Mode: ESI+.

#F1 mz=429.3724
69.0701|931 (C5H9+);81.0698|922 (C6H9+);95.0854|912 (C7H11+);109.1014|966 (C8H13+);149.0961|10000 (C10H13O+);175.1114|1609 (C12H15O+);189.1273|8403 (C13H17O+);203.1430|1249 (C14H19O+);259.1679|846;411.3235|1888
Assignment: Composition C29H49O2+; not identified further. Likely class: Prenol lipids. Retention 372 s.
Possible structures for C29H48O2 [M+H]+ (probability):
- CC(C)=CCCC(C)CCCC(C)CCCC1(C)CCc2c(C)c(O)c(C)c(C)c2O1, p=9%
- Cc1cc(C)c2c(c1C)OC(C)(CCCC(C)CCCC(C)CCCC1(C)CO1)CC2 (in silico), p=6%
- Cc1cc(C)c2c(c1C)OC(C)(CCCC(C)CCCC(C)CCCC(C)C=O)CC2 (in silico), p=4%
- other, p=81%

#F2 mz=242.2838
57.0703|3367 (C4H9+);71.0858|2964 (C5H11+);85.1012|2028 (C6H13+);131.9741|422;149.9844|304;159.9692|451;177.0437|482;177.9794|592;195.0540|170;242.2841|10000 (precursor)
Assignment: Composition C16H36N+; not identified further. Likely class: Organonitrogen compounds. Retention 374 s.

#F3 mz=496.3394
60.0812|475 (C3H10N+);86.0965|1857 (C5H12N+);104.1069|8813 (C5H14NO+);124.9998|645 (C2H6O4P+);184.0733|10000 (C5H15NO4P+);313.2731|251;478.3289|728 (C24H49NO6P+ (H2O lost));496.3401|2119 (precursor)
Assignment: lysophosphatidylcholine; LPC 16:0; C24H50NO7P; [M+H]+. Retention 377 s.

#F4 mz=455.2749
69.0702|878 (C5H9+);71.0858|663 (C5H11+);83.0858|778 (C6H11+);97.1011|801 (C7H13+);98.9841|4006 (H4O4P+);109.1012|799 (C8H13+);155.0104|10000 (C3H8O5P+);173.0209|1519 (C3H10O6P+);229.0473|1323 (C6H14O7P+);313.2729|1501 (C19H37O3+)
Assignment: Likely formula C21H43O8P ([M+H]+, ion C21H44O8P+). Likely class: Glycerophospholipids. Retention 370 s.

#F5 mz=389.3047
81.0699|2140 (C6H9+);95.0854|1686 (C7H11+);107.0855|1709 (C8H11+);135.1164|2225 (C10H15+);147.1169|1636 (C11H15+);161.1325|3142 (C12H17+);175.1482|1744 (C13H19+);189.1632|1202 (C14H21+);235.1693|1431 (C15H23O2+);371.2942|10000 (C25H39O2+ (H2O lost))
Assignment: Composition C25H41O3+; not identified further. Likely class: Steroids and steroid derivatives. Retention 363 s.

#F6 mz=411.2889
95.0855|1969 (C7H11+);109.1012|2303 (C8H13+);149.0962|6963 (C10H13O+);161.1324|1622 (C12H17+);175.1118|3003 (C12H15O+);189.1273|10000 (C13H17O+);203.1446|1780;351.2681|2111 (C25H35O+ (C2H4O2 lost));369.2774|1907 (C25H37O2+ (C2H2O lost));411.2831|4768
Assignment: Composition C27H39O3+; not identified further. Retention 370 s.

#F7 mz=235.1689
57.0703|1538 (C4H9+);73.0758|81;94.0102|75;95.8742|88;102.9044|72;126.9568|74;177.0914|76;179.1066|2517 (C11H15O2+ (C4H8 lost));235.1691|10000 (precursor)
Assignment: Likely formula C15H22O2 ([M+H]+, ion C15H23O2+). Retention 372 s.
Possible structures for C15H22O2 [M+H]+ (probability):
- 3,5-Ditert-butyl-4-hydroxybenzaldehyde, CC(C)(C)c1cc(C=O)cc(C(C)(C)C)c1O, p=47%
- 3,5-Di-tert-butylsalicylaldehyde, CC(C)(C)c1cc(C=O)c(O)c(C(C)(C)C)c1, p=6%
- butan-2-yl 4-tert-butylbenzoate, CCC(C)OC(=O)c1ccc(C(C)(C)C)cc1, p=5%
- 2-methylpropyl 4-butylbenzoate, CCCCc1ccc(C(=O)OCC(C)C)cc1, p=3%
- other, p=39%

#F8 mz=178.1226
58.0655|2435 (C3H8N+);88.0216|2277;91.0543|1493 (C7H7+ (C4H9NO lost));119.0491|3799 (C8H7O+ (C3H9N lost));128.9511|451;131.9740|669;146.9610|763;149.9853|700;155.9742|2759;178.1225|10000 (precursor)
Assignment: Composition C11H16NO+; not identified further. Retention 368 s.
Possible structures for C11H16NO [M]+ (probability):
- (2-formylphenyl)methyl-trimethylazanium, C[N+](C)(C)Cc1ccccc1C=O, p=18%
- trimethyl(phenacyl)azanium, C[N+](C)(C)CC(=O)c1ccccc1, p=17%
- (3-formylphenyl)methyl-trimethylazanium, C[N+](C)(C)Cc1cccc(C=O)c1, p=11%
- (4-formylphenyl)methyl-trimethylazanium, C[N+](C)(C)Cc1ccc(C=O)cc1, p=7%
- other, p=47%

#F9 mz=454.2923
57.0703|1235 (C4H9+);62.0604|2056 (C2H8NO+);71.0858|950 (C5H11+);85.1011|726 (C6H13+);98.9841|2297 (H4O4P+);155.0103|5098 (C3H8O5P+);282.2786|1108 (C18H36NO+);313.2728|10000 (C19H37O3+);314.2768|947;454.2980|763 (precursor)
Assignment: lysophosphatidylethanolamine; LPE 16:0; C21H44NO7P; [M+H]+. Retention 369 s.

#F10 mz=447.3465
81.0700|4258 (C6H9+);95.0855|5005 (C7H11+);107.0855|6836 (C8H11+);175.1118|7529 (C12H15O+);189.1272|5259 (C13H17O+);221.1536|8818;393.3152|6567 (C28H41O+ (3 H2O lost));411.3261|10000 (C28H43O2+ (2 H2O lost));429.3382|8447 (C28H45O3+ (H2O lost));447.3484|8154 (precursor)
Assignment: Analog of cholestan-6-oxo-3,5-diol (LMST01010126) (CC(C)CCCC(C)C1CCC2C3CC(=O)C4(O)CC(O)CCC4(C)C3CCC12C); mass difference +27.9949, +CO. Likely C28H46O4, observed as [M+H]+. Treat the relationship as a lead only. Retention 377 s.

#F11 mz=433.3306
95.0856|1202 (C7H11+);107.0854|1205 (C8H11+);149.0598|5073 (C9H9O2+);165.0913|1588 (C10H13O2+);239.1434|2561;257.1533|5918;275.1636|10000 (C17H23O3+);397.3093|1203 (C27H41O2+ (2 H2O lost));415.3205|1733 (C27H43O3+ (H2O lost));433.3314|1219 (precursor)
Assignment: Composition C27H45O4+; not identified further. Retention 364 s.

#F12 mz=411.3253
69.0700|885 (C5H9+);81.0700|704 (C6H9+);95.0855|776 (C7H11+);149.0961|7036 (C10H13O+);175.1117|2532 (C12H15O+);189.1274|10000 (C13H17O+);190.1310|638;203.1438|1589 (C14H19O+);393.3150|569 (C28H41O+ (H2O lost));411.3193|942
Assignment: Ion formula probably C28H43O2+. May be an in-source fragment. Retention 371 s.

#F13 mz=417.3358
81.0699|1788 (C6H9+);95.0856|1752 (C7H11+);109.1012|1534 (C8H13+);147.1164|1392 (C11H15+);175.1120|1876 (C12H15O+);201.1278|1582 (C14H17O+);381.3142|1656 (C27H41O+ (2 H2O lost));399.3262|10000 (C27H43O2+ (H2O lost));400.3294|1309;417.3370|3271 (precursor)
Assignment: Likely formula C27H44O3 ([M+H]+, ion C27H45O3+). Likely class: Steroids and steroid derivatives. Retention 363 s.
Possible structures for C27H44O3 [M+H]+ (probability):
- 3beta,26-dihydroxycholest-5-en-7-one, CC(CO)CCCC(C)C1CCC2C3C(=O)C=C4CC(O)CCC4(C)C3CCC12C, p=11%
- 7-keto-25-hydroxycholesterol, CC(CCCC(C)(C)O)C1CCC2C3C(=O)C=C4CC(O)CCC4(C)C3CCC12C, p=4%
- CC(CCC(C)(C)O)C1CCC2C3C(=O)C=C4CC(C)(O)CCC4(C)C3CCC12C, p=3%
- other, p=82%

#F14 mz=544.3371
86.0963|861 (C5H12N+);89.0596|552;91.1005|367;104.1069|8589 (C5H14NO+);107.9340|455;184.0733|10000 (C5H15NO4P+);187.1120|504 (C13H15O+);286.2028|454;297.7917|462;544.3325|1547
Assignment: LPC 20:4, C28H50NO7P, [M+H]+; lysophosphatidylcholine by its class-specific fragments. Double-bond position and branching are not determined. Retention 364 s.

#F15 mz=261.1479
99.0440|4551 (C5H7O2+);101.0597|1808 (C5H9O2+);133.1011|2318 (C10H13+);147.0806|2031 (C10H11O+);199.1118|3000 (C14H15O+ (C2H6O2 lost));201.1277|2087 (C14H17O+ (C2H4O2 lost));215.1429|4534 (C15H19O+ (CH2O2 lost));225.1275|2367 (C16H17O+ (2 H2O lost));243.1375|10000 (C16H19O2+ (H2O lost));261.1495|7339 (precursor)
Assignment: Composition C16H21O3+; not identified further. Retention 374 s.

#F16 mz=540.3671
81.0699|775 (C6H9+);109.1012|731 (C8H13+);120.0808|5342 (C8H10N+);135.1164|716 (C10H15+);166.0863|10000 (C9H12NO2+);229.1607|1096;321.2589|1792 (C24H33+);339.2685|4004 (C24H35O+);504.3471|5518 (C33H46NO3+ (2 H2O lost));505.3531|719
Assignment: Phenylalanine conjugated chenodeoxycholic acid, CC(CCC(=O)NC(Cc1ccccc1)C(=O)O)C1CCC2C3C(O)CC4CC(O)CCC4(C)C3CCC12C or a close isomer (C33H49NO5, [M+H]+). Retention 361 s.
Possible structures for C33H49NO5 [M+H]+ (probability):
- Phe-DCA, CC(CCC(=O)NC(Cc1ccccc1)C(=O)O)C1CCC2C3CCC4CC(O)CCC4(C)C3CC(O)C12C, p=30%
- Phenylalanine conjugated chenodeoxycholic acid, CC(CCC(=O)NC(Cc1ccccc1)C(=O)O)C1CCC2C3C(O)CC4CC(O)CCC4(C)C3CCC12C, p=5%
- other, p=65%

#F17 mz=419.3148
69.0701|1608 (C5H9+);81.0702|1517 (C6H9+);83.0857|2197 (C6H11+);93.0699|1436 (C7H9+);109.1012|1494 (C8H13+);121.1009|1517 (C9H13+);149.1328|2174 (C11H17+);217.1590|1801 (C15H21O+);383.2920|2062;401.3044|10000 (C26H41O3+ (H2O lost))
Assignment: Composition C26H43O4+; not identified further. Retention 365 s.

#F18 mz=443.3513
81.0700|2844 (C6H9+);107.0856|1116 (C8H11+);109.1012|2225 (C8H13+);119.0856|1059 (C9H11+);121.1013|855 (C9H13+);123.1166|1204 (C9H15+);149.0959|10000 (C10H13O+);159.1163|867 (C12H15+);165.0910|5000 (C10H13O2+);425.2991|1838
Assignment: Composition C29H47O3+; not identified further. Retention 378 s.

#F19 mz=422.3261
145.1011|3074 (C11H13+);149.1325|1362 (C11H17+);213.1636|1163 (C16H21+);215.1797|1456 (C16H23+);309.2568|10000 (C23H33+);337.2520|3430 (C24H33O+ (CH11NO3 lost));355.2632|8027 (C24H35O2+ (CH9NO2 lost));369.2788|2717 (C25H37O2+ (2 H2O + NH3 lost));373.2738|5869 (C24H37O3+ (CH7NO lost));405.2997|4514 (C25H41O4+ (NH3 lost))
Assignment: Composition C25H44NO4+; not identified further. Likely class: Steroids and steroid derivatives. Retention 377 s.

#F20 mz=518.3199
57.0704|440 (C4H9+);86.0964|1537 (C5H12N+);104.1070|10000 (C5H14NO+);146.9817|2029 (C2H5NaO4P+);198.8087|341;313.2719|1251;325.1898|328;459.2476|6260 (C21H41NaO7P+ (C3H9N lost));460.2473|1135;518.3268|1746 (precursor)
Assignment: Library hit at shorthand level: LPC 16:0 | C24H50NO7P | [M+Na]+. Branching and the place of the chain on the backbone are not determined. Compound class: lysophosphatidylcholine. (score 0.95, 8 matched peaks). Retention 377 s.

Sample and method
Source: Rattus norvegicus
Acquired on: maXis
Method: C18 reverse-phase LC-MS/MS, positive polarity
Material: feces
Data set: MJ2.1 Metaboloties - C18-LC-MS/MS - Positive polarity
